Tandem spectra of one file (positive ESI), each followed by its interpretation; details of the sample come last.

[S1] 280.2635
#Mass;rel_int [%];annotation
55.0546;4;C4H7+
56.0498;3;C3H6N+
67.0544;9;C5H7+
69.0700;6;C5H9+
70.0653;10;C4H8N+
79.0543;4;C6H7+
81.0699;12;C6H9+
82.0652;3;C5H8N+
83.0855;4;C6H11+
91.0542;2;C7H7+
93.0699;4;C7H9+
95.0855;12;C7H11+
97.1012;3;C7H13+
107.0856;4;C8H11+
109.1012;5;C8H13+
119.0856;3;C9H11+
121.1012;3;
133.1012;2;C10H13+
135.0806;2;C9H11O+
250.2530;6;C17H32N+ (CH2O lost)
262.2527;5;C18H32N+ (H2O lost)
280.2634;100;C18H34NO+ (precursor)
The ion is C18H34NO+. (p = 0.99). tR 5.8 min.

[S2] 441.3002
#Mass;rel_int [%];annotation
69.0700;57;C5H9+
71.0857;51;C5H11+
81.0699;100;C6H9+
83.0856;42;C6H11+
93.0699;48;C7H9+
95.0856;98;C7H11+
107.0855;60;C8H11+
109.1013;61;C8H13+
119.0856;47;C9H11+
121.1013;62;
123.1168;75;C9H15+
145.1013;45;C11H13+
161.1326;53;C12H17+
173.0963;45;C12H13O+
201.1638;54;C15H21+
214.1079;48;
237.1277;43;C17H17O+
239.1431;43;C17H19O+
281.1538;49;C19H21O2+
381.2426;41;C25H33O3+ (C3H8O lost)
423.2930;74;
441.3057;99;
The ion is C28H41O4+. (p = 0.94). tR 5.8 min.

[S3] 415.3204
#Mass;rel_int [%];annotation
69.0700;12;
107.0855;8;C8H11+
109.1012;8;C8H13+
119.0856;65;C9H11+
120.0889;5;
121.1012;13;
125.0961;4;
133.1012;7;C10H13+
145.1012;6;C11H13+
147.1168;11;C11H15+
157.1012;20;C12H13+
159.1169;12;C12H15+
171.1168;5;C13H15+
175.1118;7;C12H15O+
197.1326;5;C15H17+
253.1951;59;C19H25+
254.1985;8;
271.2057;100;C19H27O+
272.2091;14;
415.3206;36;C27H43O3+ (precursor)
Putatively diosgenin (C27H42O3, [M+H]+): CC1CCC2(OC1)OC1CC3C4CC=C5CC(O)CCC5(C)C4CCC3(C)C1C2C. Belongs to Lipids and lipid-like molecules > Prenol lipids. tR 5.9 min.

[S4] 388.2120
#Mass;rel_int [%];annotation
69.0337;37;C4H5O+
81.0700;60;C6H9+
93.0699;48;C7H9+
95.0856;94;C7H11+
105.0700;37;C8H9+
107.0856;71;C8H11+
109.1013;59;C8H13+
119.0856;50;C9H11+
121.1012;55;
123.0805;33;C8H11O+
123.1168;35;C9H15+
133.1013;38;C10H13+
135.1170;54;C10H15+
145.1013;54;C11H13+
147.1170;41;C11H15+
159.1170;48;C12H15+
161.1326;51;C12H17+
163.1483;50;C12H19+
274.1438;41;C16H20NO3+
328.1910;65;C20H26NO3+ (C2H4O2 lost)
369.2791;37;
370.2011;100;C22H28NO4+ (H2O lost)
The ion is C22H30NO5+. (p = 0.98). tR 5.9 min.

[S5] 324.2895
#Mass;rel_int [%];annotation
60.0447;5;C2H6NO+
62.0603;100;C2H8NO+
67.0544;7;C5H7+
69.0700;7;C5H9+
81.0700;14;C6H9+
83.0856;5;C6H11+
84.0808;4;C5H10N+
93.0700;5;C7H9+
95.0856;14;C7H11+
107.0856;5;C8H11+
109.1013;7;C8H13+
121.1013;5;
123.0805;4;C8H11O+
125.0961;5;C8H13O+
156.1021;13;C8H14NO2+
200.0922;4;
212.1286;6;
306.1711;5;
306.2793;36;C20H36NO+ (H2O lost)
324.2900;46;C20H38NO2+ (precursor)
NAE 18:2, C20H37NO2, [M+H]+; N-acylethanolamine by its class-specific fragments. The chain is known only by its carbons and double bonds. tR 5.9 min.

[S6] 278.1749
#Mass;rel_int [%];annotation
67.0544;3;C5H7+
69.0700;2;C5H9+
70.0653;3;C4H8N+
81.0700;5;C6H9+
93.0700;3;C7H9+
95.0856;5;C7H11+
97.1013;3;C7H13+
105.0699;3;C8H9+
107.0856;3;C8H11+
109.1013;3;C8H13+
119.0856;2;C9H11+
121.1013;2;
135.1170;2;C10H15+
140.0343;14;C6H6NO3+
145.1013;4;C11H13+
154.0500;5;C7H8NO3+
159.1169;3;C12H15+
161.1326;5;C12H17+
182.0814;3;C9H12NO3+ (C7H12 lost)
208.0969;3;C11H14NO3+ (C5H10 lost)
231.1746;2;
278.1752;100;C16H24NO3+ (precursor)
C16H24NO3+; most likely C16H23NO3 as [M+H]+. No structure assigned. (p = 0.97). tR 6.0 min.
Candidates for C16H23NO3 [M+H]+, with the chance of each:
- Cordypyridone B, C=CC1(C)CC(C)CC(C)C1c1c(O)ccn(O)c1=O: 0.18
- CC1CC(C)C2c3c(ccn(O)c3=O)OC(C)C2(C)C1: 0.08
- Asperpyridone A, COn1ccc2c(c1=O)C1C(C)CC(C)CC1C(C)O2: 0.04
- Hypocrellutin A, CC1CC(C)C2c3c(ccn(O)c3=O)OC(C)(C1)C2C: 0.04
- Methyl pyridoxatin, C=CC1CC(C)CC(C)C1c1c(O)ccn(OC)c1=O: 0.03
- none of these: 0.63

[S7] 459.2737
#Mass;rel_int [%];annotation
69.0700;20;C5H9+
81.0700;31;C6H9+
83.0492;20;C5H7O+
93.0700;35;C7H9+
95.0856;31;C7H11+
100.1121;26;
105.0700;38;C8H9+
107.0856;30;C8H11+
119.0856;100;C9H11+
121.1012;25;
133.1013;23;C10H13+
135.0805;30;C9H11O+
147.1169;19;C11H15+
159.1169;26;C12H15+
161.1326;92;C12H17+
170.1179;19;
214.1077;48;
363.2319;19;C25H31O2+ (C2H8O4 lost)
381.2425;29;C25H33O3+ (C2H6O3 lost)
399.2530;25;C25H35O4+ (C2H4O2 lost)
442.2574;18;
459.2670;43;
The ion is C27H39O6+. (p = 1.00). tR 6.0 min.

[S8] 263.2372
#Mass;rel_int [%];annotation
67.0544;46;C5H7+
69.0700;13;C5H9+
81.0699;77;C6H9+
83.0855;16;C6H11+
93.0699;15;C7H9+
95.0855;78;C7H11+
107.0856;14;C8H11+
109.1012;52;C8H13+
121.1012;21;
123.1168;28;C9H15+
133.1013;18;C10H13+
135.1169;13;C10H15+
137.1326;12;C10H17+
147.1169;14;C11H15+
149.1325;13;C11H17+
151.1482;13;C11H19+
161.1325;16;C12H17+
163.1482;12;C12H19+
165.1638;14;C12H21+ (C6H10O lost)
175.1482;12;C13H19+ (C5H12O lost)
245.2265;48;C18H29+ (H2O lost)
263.2370;100;C18H31O+ (precursor)
The ion is C18H31O+. (p = 1.00). tR 6.0 min.

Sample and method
Species: Alternaria
Acquired on: Q Exactive
Study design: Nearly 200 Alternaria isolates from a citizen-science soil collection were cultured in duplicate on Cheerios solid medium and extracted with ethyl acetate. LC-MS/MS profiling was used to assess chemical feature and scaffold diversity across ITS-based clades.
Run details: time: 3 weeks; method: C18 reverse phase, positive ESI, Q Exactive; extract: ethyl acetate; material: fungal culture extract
Data set: Chemical and Genetic Fungal Diversity
Tags: LCMS, ALTERNARIA
